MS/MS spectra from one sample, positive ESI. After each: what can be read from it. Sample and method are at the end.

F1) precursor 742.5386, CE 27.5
w (<5%): m/z 86.0966 / 601.5207
vs (>60%): m/z 184.0739 [C5H15NO4P+]
Call: [M+H]+ of PE 36:3, C41H76NO8P. (p = 0.99). Eluted at 10.3 min.

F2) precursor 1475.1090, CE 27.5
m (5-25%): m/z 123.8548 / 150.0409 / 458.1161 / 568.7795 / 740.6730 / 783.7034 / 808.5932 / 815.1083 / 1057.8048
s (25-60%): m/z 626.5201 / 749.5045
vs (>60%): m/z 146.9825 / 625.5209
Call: Not annotated. Eluted at 11.5 min.

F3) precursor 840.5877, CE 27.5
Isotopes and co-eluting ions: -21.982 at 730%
m (5-25%): m/z 86.0968 [C5H12N+] / 87.0745 / 142.8984 / 185.0775 / 307.2998 / 350.4204 / 429.7334 / 509.1956 / 646.5472 / 657.5187 / 762.3047 / 781.5104 / 804.7618
s (25-60%): m/z 91.9507 / 146.9824 [C2H5NaO4P+]
vs (>60%): m/z 184.0739
Call: The ion is C48H84NNaO7P+. Class: Glycerophospholipids. Another ion of the same compound would help confirm this. (p = 0.95). Eluted at 11.5 min.

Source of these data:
Source: Mus musculus
Instrument: Thermo Q Exactive Orbitrap
Sample metadata: medium: control diet; treatment: vehicle; material: blood plasma; sample source: Plasma; diet: ctrl; chromatography: Reversed phase; Thermo Acclaim C30 (150 x 2.1mm,3um)
Project: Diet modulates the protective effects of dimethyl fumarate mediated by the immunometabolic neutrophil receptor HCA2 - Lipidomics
